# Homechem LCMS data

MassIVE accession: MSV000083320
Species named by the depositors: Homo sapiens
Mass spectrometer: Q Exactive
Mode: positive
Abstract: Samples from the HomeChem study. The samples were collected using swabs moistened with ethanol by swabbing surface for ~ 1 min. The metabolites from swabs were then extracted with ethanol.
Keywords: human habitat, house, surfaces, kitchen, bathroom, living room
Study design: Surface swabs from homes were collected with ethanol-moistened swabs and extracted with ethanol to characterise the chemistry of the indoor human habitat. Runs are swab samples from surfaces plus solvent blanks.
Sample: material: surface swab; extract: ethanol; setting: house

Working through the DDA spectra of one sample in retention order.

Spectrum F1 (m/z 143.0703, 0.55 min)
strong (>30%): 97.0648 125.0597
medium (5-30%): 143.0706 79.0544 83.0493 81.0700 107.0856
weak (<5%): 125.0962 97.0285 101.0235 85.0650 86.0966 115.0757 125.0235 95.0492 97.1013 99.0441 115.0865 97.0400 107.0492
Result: Composition C7H11O3+; not identified further.
Assigned peaks: 79.0544 C6H7+; 81.0700 C6H9+; 83.0493 C5H7O+; 85.0650 C5H9O+; 97.0285 C5H5O2+; 97.0648 C6H9O+; 101.0235 C4H5O3+; 125.0597 C7H9O2+; 143.0706 precursor

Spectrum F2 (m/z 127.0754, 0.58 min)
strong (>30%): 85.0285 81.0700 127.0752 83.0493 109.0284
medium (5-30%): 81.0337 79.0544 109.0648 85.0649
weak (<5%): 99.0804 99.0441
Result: Composition C7H11O2+; not identified further.
Assigned peaks: 79.0544 C6H7+; 81.0337 C5H5O+; 81.0700 C6H9+; 83.0493 C5H7O+; 85.0285 C4H5O2+; 85.0649 C5H9O+; 109.0648 C7H9O+; 127.0752 precursor

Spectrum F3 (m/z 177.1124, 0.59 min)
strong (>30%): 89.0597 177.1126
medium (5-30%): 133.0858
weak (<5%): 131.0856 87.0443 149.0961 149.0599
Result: Composition C8H17O4+; not identified further.
Assigned peaks: 89.0597 C4H9O2+; 133.0858 C6H13O3+; 177.1126 precursor

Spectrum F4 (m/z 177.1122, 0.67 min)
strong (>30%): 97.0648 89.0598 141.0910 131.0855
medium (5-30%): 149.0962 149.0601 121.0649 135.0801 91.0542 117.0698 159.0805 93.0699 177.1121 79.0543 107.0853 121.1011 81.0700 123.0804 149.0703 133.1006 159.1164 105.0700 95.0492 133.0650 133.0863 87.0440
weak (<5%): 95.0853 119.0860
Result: Composition C8H17O4+; not identified further.
Assigned peaks: 79.0543 C6H7+; 81.0700 C6H9+; 87.0440 C4H7O2+; 89.0598 C4H9O2+; 91.0542 C7H7+; 93.0699 C7H9+; 95.0492 C6H7O+; 95.0853 C7H11+; 97.0648 C6H9O+; 105.0700 C8H9+; 123.0804 C8H11O+; 133.0863 C6H13O3+; 141.0910 C8H13O2+; 177.1121 precursor

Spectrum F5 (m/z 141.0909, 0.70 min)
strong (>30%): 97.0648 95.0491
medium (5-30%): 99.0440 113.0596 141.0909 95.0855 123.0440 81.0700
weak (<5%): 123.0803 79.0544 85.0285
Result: Composition C8H13O2+; not identified further.
Assigned peaks: 81.0700 C6H9+; 95.0491 C6H7O+; 95.0855 C7H11+; 97.0648 C6H9O+; 99.0440 C5H7O2+; 113.0596 C6H9O2+; 123.0803 C8H11O+; 141.0909 precursor

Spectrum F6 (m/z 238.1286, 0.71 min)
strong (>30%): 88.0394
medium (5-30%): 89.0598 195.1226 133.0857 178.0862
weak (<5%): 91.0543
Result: Composition C9H20NO6+; not identified further. Class: Carboxylic acids and derivatives.
Assigned peaks: 88.0394 C3H6NO2+; 89.0598 C4H9O2+; 133.0857 C6H13O3+; 195.1226 C8H19O5+

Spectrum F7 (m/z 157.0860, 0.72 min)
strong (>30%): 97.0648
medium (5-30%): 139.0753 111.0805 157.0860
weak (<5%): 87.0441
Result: Composition C8H13O3+; not identified further.
Assigned peaks: 87.0441 C4H7O2+; 97.0648 C6H9O+; 111.0805 C7H11O+; 139.0753 C8H11O2+; 157.0860 precursor

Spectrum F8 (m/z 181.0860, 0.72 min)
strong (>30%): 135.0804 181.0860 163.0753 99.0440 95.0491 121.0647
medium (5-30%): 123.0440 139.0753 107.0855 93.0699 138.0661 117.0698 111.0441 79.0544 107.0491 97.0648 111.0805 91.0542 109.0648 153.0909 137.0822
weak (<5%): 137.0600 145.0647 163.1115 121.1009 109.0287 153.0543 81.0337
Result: Composition C10H13O3+; not identified further.
Assigned peaks: 79.0544 C6H7+; 91.0542 C7H7+; 93.0699 C7H9+; 95.0491 C6H7O+; 97.0648 C6H9O+; 99.0440 C5H7O2+; 107.0491 C7H7O+; 107.0855 C8H11+; 109.0648 C7H9O+; 111.0441 C6H7O2+; 111.0805 C7H11O+; 117.0698 C9H9+; 121.0647 C8H9O+; 123.0440 C7H7O2+; 135.0804 C9H11O+; 137.0600 C8H9O2+; 139.0753 C8H11O2+; 153.0909 C9H13O2+; 163.0753 C10H11O2+; 181.0860 precursor

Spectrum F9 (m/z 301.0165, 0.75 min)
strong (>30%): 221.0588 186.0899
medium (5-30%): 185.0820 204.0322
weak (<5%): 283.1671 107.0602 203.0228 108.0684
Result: Unknown.

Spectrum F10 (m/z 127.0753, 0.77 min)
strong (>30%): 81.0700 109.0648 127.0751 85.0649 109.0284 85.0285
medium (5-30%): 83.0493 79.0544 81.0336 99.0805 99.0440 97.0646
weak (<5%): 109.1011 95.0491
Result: Composition C7H11O2+; not identified further.
Assigned peaks: 79.0544 C6H7+; 81.0336 C5H5O+; 81.0700 C6H9+; 83.0493 C5H7O+; 85.0285 C4H5O2+; 85.0649 C5H9O+; 97.0646 C6H9O+; 99.0440 C5H7O2+; 99.0805 C6H11O+; 109.0648 C7H9O+; 127.0751 precursor

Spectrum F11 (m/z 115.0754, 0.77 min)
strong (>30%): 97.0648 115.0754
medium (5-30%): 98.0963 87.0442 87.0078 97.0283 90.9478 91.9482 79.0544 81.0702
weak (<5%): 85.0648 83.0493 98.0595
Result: Ion C6H11O2+, likely [M+H]+ of C6H10O2; structure open.
Candidates for C6H10O2 [M+H]+, with the chance of each: 3-hexenoic acid, CCC=CCC(=O)O: 0.07; Adipaldehyde, O=CCCCCC=O: 0.06; 4-methyl-2-oxopentanal, CC(C)CC(=O)C=O: 0.05; 2,3-hexanedione, CCCC(=O)C(C)=O: 0.05; Hexane-2,5-dione, CC(=O)CCC(C)=O: 0.04; not listed: 0.73
Assigned peaks: 79.0544 C6H7+; 85.0648 C5H9O+; 87.0442 C4H7O2+; 97.0648 C6H9O+; 115.0754 precursor

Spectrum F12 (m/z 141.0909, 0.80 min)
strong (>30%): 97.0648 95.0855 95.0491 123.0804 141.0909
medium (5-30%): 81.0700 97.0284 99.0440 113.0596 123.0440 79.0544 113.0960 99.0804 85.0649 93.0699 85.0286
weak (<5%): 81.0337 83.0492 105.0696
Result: Composition C8H13O2+; not identified further.
Assigned peaks: 79.0544 C6H7+; 81.0700 C6H9+; 85.0286 C4H5O2+; 85.0649 C5H9O+; 93.0699 C7H9+; 95.0491 C6H7O+; 95.0855 C7H11+; 97.0284 C5H5O2+; 97.0648 C6H9O+; 99.0440 C5H7O2+; 99.0804 C6H11O+; 113.0596 C6H9O2+; 113.0960 C7H13O+; 123.0804 C8H11O+; 141.0909 precursor

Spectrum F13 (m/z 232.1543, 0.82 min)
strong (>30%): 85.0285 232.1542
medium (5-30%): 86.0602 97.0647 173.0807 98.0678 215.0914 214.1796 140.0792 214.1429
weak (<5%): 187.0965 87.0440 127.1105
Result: Composition C11H22NO4+; not identified further.
Assigned peaks: 85.0285 C4H5O2+; 86.0602 C4H8NO+; 87.0440 C4H7O2+; 97.0647 C6H9O+; 173.0807 C8H13O4+; 187.0965 C9H15O4+; 214.1429 C11H20NO3+; 232.1542 precursor

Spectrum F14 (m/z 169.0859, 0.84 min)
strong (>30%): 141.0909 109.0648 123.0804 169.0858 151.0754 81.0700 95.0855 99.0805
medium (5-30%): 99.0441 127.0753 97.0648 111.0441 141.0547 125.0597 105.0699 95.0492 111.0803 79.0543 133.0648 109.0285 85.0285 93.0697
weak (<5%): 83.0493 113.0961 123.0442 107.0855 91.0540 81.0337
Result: Composition C9H13O3+; not identified further.
Assigned peaks: 79.0543 C6H7+; 81.0700 C6H9+; 83.0493 C5H7O+; 85.0285 C4H5O2+; 91.0540 C7H7+; 93.0697 C7H9+; 95.0492 C6H7O+; 95.0855 C7H11+; 97.0648 C6H9O+; 99.0441 C5H7O2+; 99.0805 C6H11O+; 105.0699 C8H9+; 107.0855 C8H11+; 109.0285 C6H5O2+; 109.0648 C7H9O+; 111.0441 C6H7O2+; 111.0803 C7H11O+; 113.0961 C7H13O+; 123.0442 C7H7O2+; 123.0804 C8H11O+; 125.0597 C7H9O2+; 127.0753 C7H11O2+; 133.0648 C9H9O+; 141.0547 C7H9O3+; 141.0909 C8H13O2+; 151.0754 C9H11O2+; 169.0858 precursor

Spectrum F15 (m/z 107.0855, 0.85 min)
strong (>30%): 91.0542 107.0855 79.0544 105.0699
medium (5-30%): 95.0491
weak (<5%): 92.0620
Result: Composition C8H11+; not identified further.
Assigned peaks: 79.0544 C6H7+; 91.0542 C7H7+; 107.0855 precursor

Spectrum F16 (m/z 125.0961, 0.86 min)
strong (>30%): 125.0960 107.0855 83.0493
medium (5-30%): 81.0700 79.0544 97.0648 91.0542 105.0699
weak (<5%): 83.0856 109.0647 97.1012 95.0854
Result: Composition C8H13O+; not identified further. Class: Organooxygen compounds. May be an in-source fragment.
Assigned peaks: 79.0544 C6H7+; 81.0700 C6H9+; 83.0493 C5H7O+; 83.0856 C6H11+; 91.0542 C7H7+; 97.0648 C6H9O+; 97.1012 C7H13+; 107.0855 C8H11+; 109.0647 C7H9O+; 125.0960 precursor

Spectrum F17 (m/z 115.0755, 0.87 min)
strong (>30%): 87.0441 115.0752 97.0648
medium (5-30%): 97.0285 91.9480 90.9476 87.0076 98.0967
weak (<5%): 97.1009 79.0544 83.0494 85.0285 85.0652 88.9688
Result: Ion C6H11O2+, likely [M+H]+ of C6H10O2; structure open.
Candidates for C6H10O2 [M+H]+, with the chance of each: 3-hexenoic acid, CCC=CCC(=O)O: 0.07; Adipaldehyde, O=CCCCCC=O: 0.06; 4-methyl-2-oxopentanal, CC(C)CC(=O)C=O: 0.05; 2,3-hexanedione, CCCC(=O)C(C)=O: 0.05; Hexane-2,5-dione, CC(=O)CCC(C)=O: 0.04; not listed: 0.73
Assigned peaks: 87.0441 C4H7O2+; 97.0648 C6H9O+; 115.0752 precursor

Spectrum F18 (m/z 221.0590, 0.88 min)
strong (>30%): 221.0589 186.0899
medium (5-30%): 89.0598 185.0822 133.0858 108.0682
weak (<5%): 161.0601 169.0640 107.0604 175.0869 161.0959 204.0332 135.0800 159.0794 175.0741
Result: Ion C10H10ClN4+, likely [M+H]+ of C10H9ClN4; structure open.
Candidates for C10H9ClN4 [M+H]+, with the chance of each: 4-N-(6-chloropyridazin-3-yl)benzene-1,4-diamine, Nc1ccc(Nc2ccc(Cl)nn2)cc1: 0.28; 4-N-(5-chloropyrimidin-2-yl)benzene-1,4-diamine, Nc1ccc(Nc2ncc(Cl)cn2)cc1: 0.04; Nc1ccc(Nc2nccc(Cl)n2)cc1 (in silico): 0.03; not listed: 0.65
Assigned peaks: 185.0822 C10H9N4+; 186.0899 C10H10N4+•; 221.0589 precursor

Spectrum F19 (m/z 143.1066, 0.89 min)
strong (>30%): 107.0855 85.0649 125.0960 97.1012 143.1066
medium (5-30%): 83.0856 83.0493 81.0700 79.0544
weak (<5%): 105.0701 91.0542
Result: Ion C8H15O2+, likely [M+H]+ of C8H14O2; structure open.
Assigned peaks: 79.0544 C6H7+; 81.0700 C6H9+; 83.0493 C5H7O+; 83.0856 C6H11+; 85.0649 C5H9O+; 97.1012 C7H13+; 107.0855 C8H11+; 125.0960 C8H13O+; 143.1066 precursor

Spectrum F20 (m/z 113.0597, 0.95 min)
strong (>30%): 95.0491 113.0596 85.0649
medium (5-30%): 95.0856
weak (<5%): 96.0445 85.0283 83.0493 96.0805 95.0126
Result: Ion C6H9O2+, likely [M+H]+ of C6H8O2; structure open.
Candidates for C6H8O2 [M+H]+, with the chance of each: 3-Methyl-1,2-cyclopentanedione, CC1CCC(=O)C1=O: 0.13; 4-methyl-2-oxopent-3-enal, CC(C)=CC(=O)C=O: 0.06; 2-methylpent-2-enedial, CC(C=O)=CCC=O: 0.03; not listed: 0.78
Assigned peaks: 85.0649 C5H9O+; 95.0491 C6H7O+; 113.0596 precursor
